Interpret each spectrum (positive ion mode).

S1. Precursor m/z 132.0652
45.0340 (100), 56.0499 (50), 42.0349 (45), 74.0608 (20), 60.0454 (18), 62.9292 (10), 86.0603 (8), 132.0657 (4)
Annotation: Likely formula C5H9NO3 ([M+H]+, ion C5H10NO3+). Elutes at 14.3 min.
Candidates for C5H9NO3 [M+H]+, with the chance of each: 3-(2-hydroxyethyl)-1,3-oxazolidin-5-one, O=C1CN(CCO)CO1: 0.08; 2-(1,3-oxazolidin-3-yl)acetic acid, O=C(O)CN1CCOC1: 0.08; other: 0.84
Assigned peaks: 132.0657 C5H10NO3+ (precursor); 86.0603 C4H8NO+ (CH2O2 lost); 74.0608 C3H8NO+ (C2H2O2 lost); 56.0499 C3H6N+ (C2H4O3 lost); 45.0340 C2H5O+ (C3H5NO2 lost)

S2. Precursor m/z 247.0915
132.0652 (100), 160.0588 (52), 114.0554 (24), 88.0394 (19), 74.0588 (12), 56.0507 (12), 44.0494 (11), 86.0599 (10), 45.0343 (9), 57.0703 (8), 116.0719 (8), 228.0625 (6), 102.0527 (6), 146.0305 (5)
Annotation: Composition C9H15N2O6+; not identified further. Likely class: Carboxylic acids and derivatives. Elutes at 14.4 min.
Candidates, with the chance of each: O=C(O)CN(CO)CCN(CC(=O)O)CC(=O)O as [M+H-H2O]+: 0.17; C=[N+](CCN(CC(=O)O)CC(=O)O)CC(=O)O as [M]+: 0.06; other: 0.77
Assigned peaks: 132.0652 C5H10NO3+; 114.0554 C5H8NO2+; 88.0394 C3H6NO2+; 86.0599 C4H8NO+; 57.0703 C4H9+; 45.0343 C2H5O+; 44.0494 C2H6N+

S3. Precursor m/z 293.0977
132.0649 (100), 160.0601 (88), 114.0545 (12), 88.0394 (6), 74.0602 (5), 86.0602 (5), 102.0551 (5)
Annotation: [M+H]+ of EDTA (C10H16N2O8); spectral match. N(CCN(CC(=O)O)CC(=O)O)(CC(=O)O)CC(=O)O. Compound class: Carboxylic acids and derivatives. Elutes at 14.4 min.
Assigned peaks: 160.0601 C6H10NO4+; 132.0649 C5H10NO3+; 114.0545 C5H8NO2+; 102.0551 C4H8NO2+; 88.0394 C3H6NO2+; 86.0602 C4H8NO+; 74.0602 C3H8NO+

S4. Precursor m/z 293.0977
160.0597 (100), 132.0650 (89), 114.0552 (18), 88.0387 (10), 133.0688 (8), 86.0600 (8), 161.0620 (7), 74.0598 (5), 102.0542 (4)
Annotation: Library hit: EDTA; C10H16N2O8; [M+H]+; O=C(O)CN(CCN(CC(=O)O)CC(=O)O)CC(=O)O. Class: Carboxylic acids and derivatives. Elutes at 14.4 min.
Assigned peaks: 160.0597 C6H10NO4+; 132.0650 C5H10NO3+; 114.0552 C5H8NO2+; 102.0542 C4H8NO2+; 88.0387 C3H6NO2+; 86.0600 C4H8NO+; 74.0598 C3H8NO+

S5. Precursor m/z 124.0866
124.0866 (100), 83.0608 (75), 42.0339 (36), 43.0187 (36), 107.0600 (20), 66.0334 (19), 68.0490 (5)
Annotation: Composition C6H10N3+; not identified further. Elutes at 14.5 min.
Assigned peaks: 124.0866 C6H10N3+ (precursor); 107.0600 C6H7N2+ (NH3 lost); 83.0608 C4H7N2+ (C2H3N lost); 68.0490 C4H6N+ (C2H4N2 lost); 66.0334 C4H4N+ (C2H6N2 lost); 42.0339 C2H4N+ (C4H6N2 lost)

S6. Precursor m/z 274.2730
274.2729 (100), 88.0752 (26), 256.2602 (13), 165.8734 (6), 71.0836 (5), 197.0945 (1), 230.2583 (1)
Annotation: Composition C16H36NO2+; not identified further. Elutes at 14.5 min.
Candidates, with the chance of each: Palmitic acid, CCCCCCCCCCCCCCCC(=O)O as [M+NH4]+: 0.30; Lauryldiethanolamine, CCCCCCCCCCCCN(CCO)CCO as [M+H]+: 0.19; other: 0.51
Assigned peaks: 274.2729 C16H36NO2+ (precursor); 88.0752 C4H10NO+

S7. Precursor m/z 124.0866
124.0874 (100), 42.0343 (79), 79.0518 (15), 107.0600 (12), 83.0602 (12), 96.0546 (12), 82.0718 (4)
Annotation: Composition C6H10N3+; not identified further. Elutes at 14.5 min.
Assigned peaks: 124.0874 C6H10N3+ (precursor); 107.0600 C6H7N2+ (NH3 lost); 96.0546 C4H6N3+ (C2H4 lost); 83.0602 C4H7N2+ (C2H3N lost); 42.0343 C2H4N+ (C4H6N2 lost)

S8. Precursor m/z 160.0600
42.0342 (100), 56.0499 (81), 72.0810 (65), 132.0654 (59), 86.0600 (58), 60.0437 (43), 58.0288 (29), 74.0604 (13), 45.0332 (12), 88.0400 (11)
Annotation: Composition C6H10NO4+; not identified further. Likely class: Carboxylic acids and derivatives. Elutes at 14.5 min.
Assigned peaks: 132.0654 C5H10NO3+ (CO lost); 88.0400 C3H6NO2+ (C3H4O2 lost); 86.0600 C4H8NO+ (C2H2O3 lost); 74.0604 C3H8NO+ (C3H2O3 lost); 72.0810 C4H10N+ (C2O4 lost); 60.0437 C2H6NO+; 58.0288 C2H4NO+; 56.0499 C3H6N+; 45.0332 C2H5O+; 42.0342 C2H4N+

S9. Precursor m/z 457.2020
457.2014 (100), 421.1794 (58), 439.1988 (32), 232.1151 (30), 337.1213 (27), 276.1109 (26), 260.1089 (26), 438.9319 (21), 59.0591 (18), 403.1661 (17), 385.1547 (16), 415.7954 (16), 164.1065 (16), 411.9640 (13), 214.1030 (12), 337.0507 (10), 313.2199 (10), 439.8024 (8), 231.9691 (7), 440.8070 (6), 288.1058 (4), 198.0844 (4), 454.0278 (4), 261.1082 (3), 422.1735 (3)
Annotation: Unknown. Elutes at 14.6 min.

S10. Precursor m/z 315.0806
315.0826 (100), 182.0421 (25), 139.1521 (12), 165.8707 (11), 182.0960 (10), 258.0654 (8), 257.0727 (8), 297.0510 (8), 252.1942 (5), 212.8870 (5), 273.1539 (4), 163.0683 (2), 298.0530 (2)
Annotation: No confident match or formula. Elutes at 14.6 min.

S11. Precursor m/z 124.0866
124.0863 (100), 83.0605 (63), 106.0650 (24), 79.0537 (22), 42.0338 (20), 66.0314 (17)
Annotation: Composition C6H10N3+; not identified further. Elutes at 15.0 min.
Assigned peaks: 124.0863 C6H10N3+ (precursor); 83.0605 C4H7N2+ (C2H3N lost); 42.0338 C2H4N+ (C4H6N2 lost)

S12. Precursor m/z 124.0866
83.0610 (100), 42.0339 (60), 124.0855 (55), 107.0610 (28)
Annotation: Composition C6H10N3+; not identified further. Elutes at 15.6 min.
Assigned peaks: 124.0855 C6H10N3+ (precursor); 107.0610 C6H7N2+ (NH3 lost); 83.0610 C4H7N2+ (C2H3N lost); 42.0339 C2H4N+ (C4H6N2 lost)

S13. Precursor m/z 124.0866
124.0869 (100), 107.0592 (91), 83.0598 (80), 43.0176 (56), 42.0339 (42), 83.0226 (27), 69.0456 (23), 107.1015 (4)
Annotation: Composition C6H10N3+; not identified further. Elutes at 15.7 min.
Assigned peaks: 124.0869 C6H10N3+ (precursor); 107.0592 C6H7N2+ (NH3 lost); 83.0598 C4H7N2+ (C2H3N lost); 42.0339 C2H4N+ (C4H6N2 lost)

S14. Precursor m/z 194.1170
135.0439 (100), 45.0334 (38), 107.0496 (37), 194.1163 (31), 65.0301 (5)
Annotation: Composition C11H16NO2+; not identified further. Elutes at 15.8 min.
Assigned peaks: 194.1163 C11H16NO2+ (precursor); 135.0439 C8H7O2+ (C3H9N lost); 107.0496 C7H7O+ (C4H9NO lost); 45.0334 C2H5O+

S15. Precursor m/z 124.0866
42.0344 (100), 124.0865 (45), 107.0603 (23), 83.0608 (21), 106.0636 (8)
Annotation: Composition C6H10N3+; not identified further. Elutes at 16.5 min.
Assigned peaks: 124.0865 C6H10N3+ (precursor); 107.0603 C6H7N2+ (NH3 lost); 83.0608 C4H7N2+ (C2H3N lost); 42.0344 C2H4N+ (C4H6N2 lost)

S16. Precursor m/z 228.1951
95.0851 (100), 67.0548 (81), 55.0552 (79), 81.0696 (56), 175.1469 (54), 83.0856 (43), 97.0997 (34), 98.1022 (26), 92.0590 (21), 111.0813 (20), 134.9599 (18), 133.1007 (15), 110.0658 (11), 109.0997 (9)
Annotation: Composition C13H26NO2+; not identified further. Elutes at 18.7 min.
Assigned peaks: 175.1469 C13H19+ (2 H2O + NH3 lost); 133.1007 C10H13+ (C3H13NO2 lost); 95.0851 C7H11+; 83.0856 C6H11+; 81.0696 C6H9+; 67.0548 C5H7+

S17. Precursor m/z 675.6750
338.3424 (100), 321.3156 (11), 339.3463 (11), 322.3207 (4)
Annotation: Composition C44H87N2O2+; not identified further. Likely class: Fatty Acyls. Elutes at 18.8 min.
Assigned peaks: 338.3424 C22H44NO+; 321.3156 C22H41O+

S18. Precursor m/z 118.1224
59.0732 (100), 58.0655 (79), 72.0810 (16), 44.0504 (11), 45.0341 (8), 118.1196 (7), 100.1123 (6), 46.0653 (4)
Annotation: Composition C6H16NO+; not identified further. Likely class: Organonitrogen compounds. Elutes at 18.9 min.
Assigned peaks: 100.1123 C6H14N+ (H2O lost); 72.0810 C4H10N+ (C2H6O lost); 58.0655 C3H8N+ (C3H8O lost); 46.0653 C2H8N+ (C4H8O lost); 45.0341 C2H5O+ (C4H11N lost)

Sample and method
Source: Homo sapiens
Acquired on: 6545 Q-TOF LC/MS
Data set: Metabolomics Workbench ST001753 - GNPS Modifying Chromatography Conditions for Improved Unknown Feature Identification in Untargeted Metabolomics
